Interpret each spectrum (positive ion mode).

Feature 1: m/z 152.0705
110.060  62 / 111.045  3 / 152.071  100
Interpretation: The ion is C8H10NO2+. (p = 1.00). RT = 11.8 min.
Assigned peaks: 110.060: C6H8NO+ (loss of C2H2O); 111.045: C6H7O2+ (loss of C2H3N); 152.071: precursor

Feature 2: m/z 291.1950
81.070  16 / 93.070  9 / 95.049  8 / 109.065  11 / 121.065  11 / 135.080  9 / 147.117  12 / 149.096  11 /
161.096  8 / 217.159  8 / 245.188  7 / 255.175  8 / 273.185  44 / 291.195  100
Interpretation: The ion is C18H27O3+. (p = 1.00). RT = 11.5 min.
Assigned peaks: 81.070: C6H9+; 93.070: C7H9+ (loss of C11H18O3); 95.049: C6H7O+ (loss of C12H20O2); 109.065: C7H9O+ (loss of C11H18O2); 121.065: C8H9O+ (loss of C10H18O2); 135.080: C9H11O+ (loss of C9H16O2); 147.117: C11H15+ (loss of C7H12O3); 149.096: C10H13O+ (loss of C8H14O2); 161.096: C11H13O+ (loss of C7H14O2); 217.159: C15H21O+ (loss of C3H6O2); 255.175: C18H23O+ (loss of 2 H2O); 273.185: C18H25O2+ (loss of H2O); 291.195: precursor

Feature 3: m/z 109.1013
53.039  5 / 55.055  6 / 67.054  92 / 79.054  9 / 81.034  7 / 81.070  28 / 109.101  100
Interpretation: The ion is C8H13+. (p = 1.00). RT = 11.4 min.
Assigned peaks: 53.039: C4H5+ (loss of C4H8); 55.055: C4H7+ (loss of C4H6); 67.054: C5H7+ (loss of C3H6); 79.054: C6H7+ (loss of C2H6); 81.070: C6H9+ (loss of C2H4); 109.101: precursor

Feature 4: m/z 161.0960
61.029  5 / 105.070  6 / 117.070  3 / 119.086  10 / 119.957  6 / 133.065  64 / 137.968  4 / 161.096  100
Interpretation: The ion is C11H13O+. (p = 1.00). RT = 11.9 min.
Assigned peaks: 105.070: C8H9+ (loss of C3H4O); 117.070: C9H9+ (loss of C2H4O); 119.086: C9H11+ (loss of C2H2O); 133.065: C9H9O+ (loss of C2H4); 161.096: precursor
Possible structures for C11H14O2 [M+H-H2O]+ (probability): Ethyl 3-phenylpropionate, CCOC(=O)CCc1ccccc1 (0.26); something else (0.74)

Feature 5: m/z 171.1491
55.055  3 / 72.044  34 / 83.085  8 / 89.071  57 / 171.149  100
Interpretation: Ion C9H19N2O+, likely [M+H]+ of C9H18N2O; structure open. (p = 0.91). RT = 11.3 min.
Assigned peaks: 55.055: C4H7+ (loss of C5H12N2O); 72.044: C3H6NO+ (loss of C6H13N); 83.085: C6H11+ (loss of C3H8N2O); 89.071: C3H9N2O+ (loss of C6H10); 171.149: precursor
Possible structures for C9H18N2O [M+H]+ (probability): 3-Cyclohexyl-1,1-dimethylurea, CN(C)C(=O)NC1CCCCC1 (0.28); something else (0.72)

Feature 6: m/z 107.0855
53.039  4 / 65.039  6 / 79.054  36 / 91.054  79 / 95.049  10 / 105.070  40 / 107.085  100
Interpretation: The ion is C8H11+. (p = 1.00). RT = 11.8 min.
Assigned peaks: 53.039: C4H5+ (loss of C4H6); 65.039: C5H5+ (loss of C3H6); 79.054: C6H7+ (loss of C2H4); 91.054: C7H7+ (loss of CH4); 107.085: precursor

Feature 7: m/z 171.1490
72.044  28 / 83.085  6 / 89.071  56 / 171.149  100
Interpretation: Ion C9H19N2O+, likely [M+H]+ of C9H18N2O; structure open. (p = 0.91). RT = 12.0 min.
Assigned peaks: 72.044: C3H6NO+ (loss of C6H13N); 83.085: C6H11+ (loss of C3H8N2O); 89.071: C3H9N2O+ (loss of C6H10); 171.149: precursor
Possible structures for C9H18N2O [M+H]+ (probability): 3-Cyclohexyl-1,1-dimethylurea, CN(C)C(=O)NC1CCCCC1 (0.28); something else (0.72)

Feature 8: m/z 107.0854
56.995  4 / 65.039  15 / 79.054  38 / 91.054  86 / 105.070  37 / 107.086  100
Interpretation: The ion is C8H11+. (p = 1.00). RT = 11.7 min.
Assigned peaks: 65.039: C5H5+ (loss of C3H6); 79.054: C6H7+ (loss of C2H4); 91.054: C7H7+ (loss of CH4); 107.086: precursor
Possible structures for C8H12O [M+H-H2O]+ (probability): 2,5-dimethylcyclohexa-2,4-dien-1-ol, CC1=CC=C(C)C(O)C1 (0.07); 1,5-dimethylcyclohexa-2,4-dien-1-ol, CC1=CC=CC(C)(O)C1 (0.06); 1,4-dimethylcyclohexa-2,4-dien-1-ol, CC1=CCC(C)(O)C=C1 (0.05); something else (0.82)

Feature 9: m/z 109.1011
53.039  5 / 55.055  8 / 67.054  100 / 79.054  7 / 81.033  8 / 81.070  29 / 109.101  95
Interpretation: The ion is C8H13+. (p = 1.00). RT = 11.7 min.
Assigned peaks: 53.039: C4H5+ (loss of C4H8); 55.055: C4H7+ (loss of C4H6); 67.054: C5H7+ (loss of C3H6); 79.054: C6H7+ (loss of C2H6); 81.070: C6H9+ (loss of C2H4); 109.101: precursor

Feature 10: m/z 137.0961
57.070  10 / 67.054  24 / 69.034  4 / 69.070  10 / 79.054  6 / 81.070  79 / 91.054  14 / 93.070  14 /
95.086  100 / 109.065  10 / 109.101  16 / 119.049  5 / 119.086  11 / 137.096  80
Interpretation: The ion is C9H13O+. (p = 1.00). RT = 12.0 min.
Assigned peaks: 57.070: C4H9+ (loss of C5H4O); 67.054: C5H7+ (loss of C4H6O); 69.034: C4H5O+ (loss of C5H8); 69.070: C5H9+ (loss of C4H4O); 79.054: C6H7+ (loss of C3H6O); 81.070: C6H9+ (loss of C3H4O); 91.054: C7H7+ (loss of C2H6O); 93.070: C7H9+ (loss of C2H4O); 95.086: C7H11+ (loss of C2H2O); 109.065: C7H9O+ (loss of C2H4); 109.101: C8H13+ (loss of CO); 119.086: C9H11+ (loss of H2O); 137.096: precursor
Possible structures for C9H12O [M+H]+ (probability): 4-Ethyl-2-methylphenol, CCc1ccc(O)c(C)c1 (0.05); 2-Ethyl-6-methylphenol, CCc1cccc(C)c1O (0.04); Cc1ccc(C(C)O)cc1 (0.04); 2-Ethyl-4-methylphenol, CCc1cc(C)ccc1O (0.03); something else (0.84)

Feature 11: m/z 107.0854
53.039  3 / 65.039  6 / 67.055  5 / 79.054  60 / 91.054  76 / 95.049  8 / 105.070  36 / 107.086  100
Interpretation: The ion is C8H11+. (p = 1.00). RT = 12.0 min.
Assigned peaks: 53.039: C4H5+ (loss of C4H6); 65.039: C5H5+ (loss of C3H6); 67.055: C5H7+ (loss of C3H4); 79.054: C6H7+ (loss of C2H4); 91.054: C7H7+ (loss of CH4); 107.086: precursor

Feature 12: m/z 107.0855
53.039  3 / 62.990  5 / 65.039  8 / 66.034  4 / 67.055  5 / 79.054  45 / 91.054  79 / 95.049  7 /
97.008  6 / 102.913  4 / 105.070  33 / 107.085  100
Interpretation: The ion is C8H11+. (p = 1.00). RT = 11.6 min.
Assigned peaks: 53.039: C4H5+ (loss of C4H6); 65.039: C5H5+ (loss of C3H6); 67.055: C5H7+ (loss of C3H4); 79.054: C6H7+ (loss of C2H4); 91.054: C7H7+ (loss of CH4); 107.085: precursor

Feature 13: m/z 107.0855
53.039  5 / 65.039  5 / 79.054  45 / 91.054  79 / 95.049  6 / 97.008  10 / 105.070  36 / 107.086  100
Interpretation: The ion is C8H11+. (p = 1.00). RT = 11.5 min.
Assigned peaks: 53.039: C4H5+ (loss of C4H6); 65.039: C5H5+ (loss of C3H6); 79.054: C6H7+ (loss of C2H4); 91.054: C7H7+ (loss of CH4); 107.086: precursor

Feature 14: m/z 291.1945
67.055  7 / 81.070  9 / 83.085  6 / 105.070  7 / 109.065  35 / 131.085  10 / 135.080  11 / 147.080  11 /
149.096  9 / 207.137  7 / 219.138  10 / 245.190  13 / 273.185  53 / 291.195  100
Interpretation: The ion is C18H27O3+. (p = 0.96). RT = 12.0 min.
Assigned peaks: 67.055: C5H7+; 81.070: C6H9+; 83.085: C6H11+; 105.070: C8H9+ (loss of C10H18O3); 109.065: C7H9O+ (loss of C11H18O2); 131.085: C10H11+ (loss of C8H16O3); 135.080: C9H11O+ (loss of C9H16O2); 147.080: C10H11O+ (loss of C8H16O2); 149.096: C10H13O+ (loss of C8H14O2); 207.137: C13H19O2+ (loss of C5H8O); 219.138: C14H19O2+ (loss of C4H8O); 245.190: C17H25O+ (loss of CH2O2); 273.185: C18H25O2+ (loss of H2O); 291.195: precursor

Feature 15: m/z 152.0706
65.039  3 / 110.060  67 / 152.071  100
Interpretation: Ion C8H10NO2+, likely [M+H]+ of C8H9NO2; structure open. (p = 0.91). RT = 11.6 min.
Assigned peaks: 65.039: C5H5+ (loss of C3H5NO2); 110.060: C6H8NO+ (loss of C2H2O); 152.071: precursor
Possible structures for C8H9NO2 [M+H]+ (probability): Acetaminophen, CC(=O)Nc1ccc(O)cc1 (0.41); 3-Acetamidophenol, CC(=O)Nc1cccc(O)c1 (0.05); N-[(E)-2-(furan-3-yl)ethenyl]acetamide, CC(=O)NC=Cc1ccoc1 (0.04); something else (0.50)

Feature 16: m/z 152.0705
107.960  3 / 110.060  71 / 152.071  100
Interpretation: The ion is C8H10NO2+. (p = 1.00). RT = 12.0 min.
Assigned peaks: 110.060: C6H8NO+ (loss of C2H2O); 152.071: precursor

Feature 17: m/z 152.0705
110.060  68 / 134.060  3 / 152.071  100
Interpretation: The ion is C8H10NO2+. (p = 1.00). RT = 11.4 min.
Assigned peaks: 110.060: C6H8NO+ (loss of C2H2O); 134.060: C8H8NO+ (loss of H2O); 152.071: precursor

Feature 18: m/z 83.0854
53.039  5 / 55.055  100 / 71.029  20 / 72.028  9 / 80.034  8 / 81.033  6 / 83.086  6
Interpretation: The ion is C6H11+. (p = 1.00). RT = 12.0 min.
Assigned peaks: 53.039: C4H5+ (loss of C2H6); 55.055: C4H7+ (loss of C2H4); 83.086: precursor
Possible structures for C6H12O [M+H-H2O]+ (probability): 3-Hexen-1-ol, CCC=CCCO (0.10); 1-hexen-3-ol, C=CC(O)CCC (0.08); Cyclohexanol, OC1CCCCC1 (0.06); something else (0.76)

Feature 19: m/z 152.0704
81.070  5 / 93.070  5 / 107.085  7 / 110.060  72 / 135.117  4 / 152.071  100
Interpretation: The ion is C8H10NO2+. (p = 1.00). RT = 11.5 min.
Assigned peaks: 81.070: C6H9+ (loss of C2HNO2); 93.070: C7H9+ (loss of CHNO2); 110.060: C6H8NO+ (loss of C2H2O); 152.071: precursor

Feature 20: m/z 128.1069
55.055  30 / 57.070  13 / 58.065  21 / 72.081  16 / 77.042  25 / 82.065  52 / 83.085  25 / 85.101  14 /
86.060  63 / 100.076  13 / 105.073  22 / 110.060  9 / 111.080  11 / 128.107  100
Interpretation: The ion is C7H14NO+. (p = 0.99). RT = 11.3 min.
Assigned peaks: 55.055: C4H7+ (loss of C3H7NO); 57.070: C4H9+ (loss of C3H5NO); 58.065: C3H8N+ (loss of C4H6O); 72.081: C4H10N+ (loss of C3H4O); 82.065: C5H8N+ (loss of C2H6O); 83.085: C6H11+ (loss of CH3NO); 85.101: C6H13+ (loss of HNCO); 86.060: C4H8NO+ (loss of C3H6); 100.076: C5H10NO+ (loss of C2H4); 111.080: C7H11O+ (loss of NH3); 128.107: precursor
Possible structures for C7H13NO [M+H]+ (probability): Hexyl isocyanate, CCCCCCN=C=O (0.16); hept-3-enamide, CCCC=CCC(N)=O (0.03); 3-methyl-4-propylazetidin-2-one, CCCC1NC(=O)C1C (0.03); something else (0.78)

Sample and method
Species: Homo sapiens
Run details: method: LC-MS/MS positive, data-dependent MS2 setting IE1; material: breast milk
Study: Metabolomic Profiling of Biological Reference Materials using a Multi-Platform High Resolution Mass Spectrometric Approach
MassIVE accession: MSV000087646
